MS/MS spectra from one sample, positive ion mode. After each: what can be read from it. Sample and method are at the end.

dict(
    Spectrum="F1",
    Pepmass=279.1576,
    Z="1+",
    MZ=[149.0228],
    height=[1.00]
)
Likely formula C16H22O4 ([M+H]+, ion C16H23O4+). Likely class: Benzene and substituted derivatives. Observed at 3502 s.
Peak assignments: m/z 149.0228 C8H5O3+
Candidates for C16H22O4 [M+H]+, with the chance of each: Dibutyl phthalate, CCCCOC(=O)c1ccccc1C(=O)OCCCC 0.30; Octyl hydrogen phthalate, CCCCCCCCOC(=O)c1ccccc1C(=O)O 0.05; Diisobutyl phthalate, CC(C)COC(=O)c1ccccc1C(=O)OCC(C)C 0.04; something else 0.61

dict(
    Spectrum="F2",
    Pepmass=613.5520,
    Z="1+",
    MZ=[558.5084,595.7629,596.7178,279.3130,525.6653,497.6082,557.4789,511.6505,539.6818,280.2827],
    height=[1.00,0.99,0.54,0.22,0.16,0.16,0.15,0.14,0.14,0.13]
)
Not annotated. Observed at 3628 s.

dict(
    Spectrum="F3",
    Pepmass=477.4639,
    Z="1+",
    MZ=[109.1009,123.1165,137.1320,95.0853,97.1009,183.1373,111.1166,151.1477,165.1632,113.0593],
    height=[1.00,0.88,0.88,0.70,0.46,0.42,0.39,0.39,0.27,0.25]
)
Ion formula C32H61O2+; adduct and structure open. Observed at 3467 s.
Peak assignments: m/z 95.0853 C7H11+; m/z 97.1009 C7H13+; m/z 109.1009 C8H13+; m/z 111.1166 C8H15+; m/z 113.0593 C6H9O2+; m/z 123.1165 C9H15+; m/z 137.1320 C10H17+; m/z 151.1477 C11H19+; m/z 165.1632 C12H21+; m/z 183.1373 C11H19O2+

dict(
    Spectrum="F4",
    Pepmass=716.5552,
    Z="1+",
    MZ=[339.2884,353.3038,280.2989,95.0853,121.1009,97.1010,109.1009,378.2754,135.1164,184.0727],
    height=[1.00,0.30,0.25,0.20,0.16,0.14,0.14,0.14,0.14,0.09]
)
Likely formula C40H78NO7P ([M+H]+, ion C40H79NO7P+). Likely class: Glycerophospholipids. Observed at 3604 s.
Peak assignments: m/z 95.0853 C7H11+; m/z 97.1010 C7H13+; m/z 109.1009 C8H13+; m/z 121.1009 C9H13+; m/z 135.1164 C10H15+; m/z 184.0727 C5H15NO4P+; m/z 280.2989 C19H38N+; m/z 339.2884 C21H39O3+; m/z 353.3038 C22H41O3+

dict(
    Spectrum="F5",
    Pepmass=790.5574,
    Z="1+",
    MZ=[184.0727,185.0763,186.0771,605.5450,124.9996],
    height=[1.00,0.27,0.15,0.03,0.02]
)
Likely formula C42H80NO10P ([M+H]+, ion C42H81NO10P+). Likely class: Glycerophospholipids. Observed at 3701 s.
Peak assignments: m/z 184.0727 C5H15NO4P+

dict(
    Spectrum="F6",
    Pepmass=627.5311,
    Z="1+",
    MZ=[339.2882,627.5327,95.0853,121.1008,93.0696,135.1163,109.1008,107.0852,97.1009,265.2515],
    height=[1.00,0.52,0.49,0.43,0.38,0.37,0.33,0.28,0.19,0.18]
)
Likely formula C41H72O5 ([M+H-H2O]+, ion C41H71O4+). Likely class: Glycerolipids. Observed at 3429 s.
Peak assignments: m/z 93.0696 C7H9+; m/z 95.0853 C7H11+; m/z 97.1009 C7H13+; m/z 107.0852 C8H11+; m/z 109.1008 C8H13+; m/z 121.1008 C9H13+; m/z 135.1163 C10H15+; m/z 265.2515 C18H33O+; m/z 339.2882 C21H39O3+; m/z 627.5327 C41H71O4+ (precursor)

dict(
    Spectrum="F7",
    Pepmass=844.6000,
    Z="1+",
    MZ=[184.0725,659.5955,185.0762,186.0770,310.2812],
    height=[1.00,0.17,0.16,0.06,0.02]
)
Likely formula C46H86NO10P ([M+H]+, ion C46H87NO10P+). Likely class: Glycerophospholipids. Observed at 3729 s.
Peak assignments: m/z 184.0725 C5H15NO4P+; m/z 659.5955 C43H79O4+

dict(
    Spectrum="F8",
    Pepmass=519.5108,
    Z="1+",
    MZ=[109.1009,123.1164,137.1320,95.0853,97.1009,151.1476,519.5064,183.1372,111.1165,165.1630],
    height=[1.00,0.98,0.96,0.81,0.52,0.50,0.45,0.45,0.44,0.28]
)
Likely formula C35H66O2 ([M+H]+, ion C35H67O2+). Observed at 3675 s.
Peak assignments: m/z 95.0853 C7H11+; m/z 97.1009 C7H13+; m/z 109.1009 C8H13+; m/z 111.1165 C8H15+; m/z 123.1164 C9H15+; m/z 137.1320 C10H17+; m/z 151.1476 C11H19+; m/z 165.1630 C12H21+; m/z 183.1372 C11H19O2+; m/z 519.5064 C35H67O2+ (precursor)
Candidates for C35H66O2 [M+H]+, with the chance of each: CCCCCCCCCCCCCCCCCCCCCCCCCCCCCCC1=CC(C)OC1=O (in silico) 0.12; something else 0.88

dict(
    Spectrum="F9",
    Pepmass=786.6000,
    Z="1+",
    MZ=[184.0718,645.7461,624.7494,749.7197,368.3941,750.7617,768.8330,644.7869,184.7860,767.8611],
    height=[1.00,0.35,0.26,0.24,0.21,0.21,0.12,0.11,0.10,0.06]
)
PC 36:2, C44H84NO8P, [M+H]+; phosphatidylcholine by its class-specific fragments. Only the total of carbons and double bonds is known. Observed at 3783 s.
Peak assignments: m/z 184.0718 C5H15NO4P+

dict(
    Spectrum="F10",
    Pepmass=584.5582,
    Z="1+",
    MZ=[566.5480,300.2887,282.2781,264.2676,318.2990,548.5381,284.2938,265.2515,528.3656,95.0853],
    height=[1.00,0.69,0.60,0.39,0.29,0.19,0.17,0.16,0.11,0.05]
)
Level 3: C36H73NO4 | [M+H]+ | Cer 36:0;O3 or isomer. (ceramide). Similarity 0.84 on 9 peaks. Observed at 3327 s.
Peak assignments: m/z 95.0853 C7H11+; m/z 264.2676 C18H34N+; m/z 265.2515 C18H33O+; m/z 282.2781 C18H36NO+; m/z 284.2938 C18H38NO+; m/z 300.2887 C18H38NO2+; m/z 318.2990 C18H40NO3+; m/z 548.5381 C36H70NO2+ loss of 2 H2O; m/z 566.5480 C36H72NO3+ loss of H2O

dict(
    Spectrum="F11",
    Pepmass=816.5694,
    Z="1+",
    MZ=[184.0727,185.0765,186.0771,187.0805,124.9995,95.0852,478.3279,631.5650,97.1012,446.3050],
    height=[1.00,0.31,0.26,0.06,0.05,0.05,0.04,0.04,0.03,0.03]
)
[M+H]+ of PS 38:2, C44H82NO10P. Observed at 3480 s.
Peak assignments: m/z 95.0852 C7H11+; m/z 124.9995 C2H6O4P+; m/z 184.0727 C5H15NO4P+; m/z 478.3279 C24H49NO6P+

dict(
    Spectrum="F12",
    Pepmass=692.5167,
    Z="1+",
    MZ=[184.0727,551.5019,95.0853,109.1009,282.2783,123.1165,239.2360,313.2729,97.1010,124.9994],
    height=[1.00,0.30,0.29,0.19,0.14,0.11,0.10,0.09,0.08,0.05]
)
Ion formula C37H75NO8P+; adduct and structure open. Likely class: Glycerophospholipids. Observed at 3393 s.
Peak assignments: m/z 95.0853 C7H11+; m/z 97.1010 C7H13+; m/z 109.1009 C8H13+; m/z 123.1165 C9H15+; m/z 124.9994 C2H6O4P+; m/z 184.0727 C5H15NO4P+; m/z 239.2360 C16H31O+; m/z 282.2783 C18H36NO+; m/z 313.2729 C19H37O3+; m/z 551.5019 C35H67O4+

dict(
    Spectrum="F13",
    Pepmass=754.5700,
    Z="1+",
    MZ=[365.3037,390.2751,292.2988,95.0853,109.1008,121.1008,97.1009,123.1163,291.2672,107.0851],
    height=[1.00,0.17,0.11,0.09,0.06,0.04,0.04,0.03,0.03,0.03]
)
Ion formula C43H81NO7P+; adduct and structure open. Likely class: Glycerophospholipids. Observed at 3557 s.
Peak assignments: m/z 95.0853 C7H11+; m/z 109.1008 C8H13+; m/z 292.2988 C20H38N+; m/z 365.3037 C23H41O3+

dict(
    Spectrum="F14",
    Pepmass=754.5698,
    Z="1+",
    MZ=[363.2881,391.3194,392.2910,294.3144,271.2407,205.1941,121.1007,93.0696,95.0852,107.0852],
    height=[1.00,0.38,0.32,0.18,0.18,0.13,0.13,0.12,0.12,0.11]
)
Ion formula C43H81NO7P+; adduct and structure open. Likely class: Glycerophospholipids. Observed at 3679 s.
Peak assignments: m/z 93.0696 C7H9+; m/z 95.0852 C7H11+; m/z 107.0852 C8H11+; m/z 121.1007 C9H13+; m/z 205.1941 C15H25+; m/z 271.2407 C20H31+; m/z 294.3144 C20H40N+; m/z 363.2881 C23H39O3+; m/z 391.3194 C25H43O3+

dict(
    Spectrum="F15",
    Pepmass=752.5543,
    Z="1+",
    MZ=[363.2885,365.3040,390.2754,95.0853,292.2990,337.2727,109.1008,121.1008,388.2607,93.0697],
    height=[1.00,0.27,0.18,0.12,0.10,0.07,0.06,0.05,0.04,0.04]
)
Ion formula C43H79NO7P+; adduct and structure open. Likely class: Glycerophospholipids. Observed at 3460 s.
Peak assignments: m/z 93.0697 C7H9+; m/z 95.0853 C7H11+; m/z 109.1008 C8H13+; m/z 121.1008 C9H13+; m/z 292.2990 C20H38N+; m/z 337.2727 C21H37O3+; m/z 363.2885 C23H39O3+; m/z 365.3040 C23H41O3+

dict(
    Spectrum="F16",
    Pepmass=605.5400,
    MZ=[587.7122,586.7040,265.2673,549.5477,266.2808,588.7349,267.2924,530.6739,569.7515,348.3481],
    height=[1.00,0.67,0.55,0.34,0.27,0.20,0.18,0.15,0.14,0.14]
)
No annotation. Observed at 3768 s.

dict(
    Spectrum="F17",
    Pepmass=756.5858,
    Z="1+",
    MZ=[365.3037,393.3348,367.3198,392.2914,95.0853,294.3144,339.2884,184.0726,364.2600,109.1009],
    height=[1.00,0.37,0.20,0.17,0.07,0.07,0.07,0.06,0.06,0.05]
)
Ion formula C43H83NO7P+; adduct and structure open. Likely class: Glycerophospholipids. Observed at 3747 s.
Peak assignments: m/z 95.0853 C7H11+; m/z 109.1009 C8H13+; m/z 184.0726 C5H15NO4P+; m/z 294.3144 C20H40N+; m/z 339.2884 C21H39O3+; m/z 365.3037 C23H41O3+; m/z 367.3198 C23H43O3+; m/z 393.3348 C25H45O3+

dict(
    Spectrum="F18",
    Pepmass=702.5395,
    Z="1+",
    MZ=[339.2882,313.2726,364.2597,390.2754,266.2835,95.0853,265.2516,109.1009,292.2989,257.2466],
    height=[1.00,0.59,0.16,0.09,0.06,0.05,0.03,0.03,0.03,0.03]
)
Ion formula C39H77NO7P+; adduct and structure open. Likely class: Glycerophospholipids. Observed at 3501 s.
Peak assignments: m/z 95.0853 C7H11+; m/z 266.2835 C18H36N+; m/z 313.2726 C19H37O3+; m/z 339.2882 C21H39O3+; m/z 364.2597 C18H39NO4P+; m/z 390.2754 C20H41NO4P+

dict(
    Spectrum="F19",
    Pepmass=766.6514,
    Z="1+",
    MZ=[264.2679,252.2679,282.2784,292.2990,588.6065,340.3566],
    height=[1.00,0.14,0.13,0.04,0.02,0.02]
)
Likely formula C46H89NO8 ([M+H-H2O]+, ion C46H88NO7+). Likely class: Sphingolipids. Observed at 3729 s.
Peak assignments: m/z 252.2679 C17H34N+; m/z 264.2679 C18H34N+; m/z 282.2784 C18H36NO+; m/z 292.2990 C20H38N+

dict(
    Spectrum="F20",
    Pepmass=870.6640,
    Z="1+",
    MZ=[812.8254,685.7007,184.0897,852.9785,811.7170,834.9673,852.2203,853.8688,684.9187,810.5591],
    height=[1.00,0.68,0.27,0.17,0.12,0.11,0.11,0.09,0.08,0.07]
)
Not annotated. Observed at 3440 s.

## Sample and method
Organism: Homo sapiens
Instrument: LTQ Orbitrap Velos
Study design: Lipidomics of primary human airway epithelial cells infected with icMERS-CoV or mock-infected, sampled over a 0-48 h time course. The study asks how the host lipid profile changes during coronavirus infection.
Treatment: mock infection
Material: primary human airway epithelial cells
Method: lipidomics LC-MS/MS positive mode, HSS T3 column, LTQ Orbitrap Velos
Time: 36 h
Title: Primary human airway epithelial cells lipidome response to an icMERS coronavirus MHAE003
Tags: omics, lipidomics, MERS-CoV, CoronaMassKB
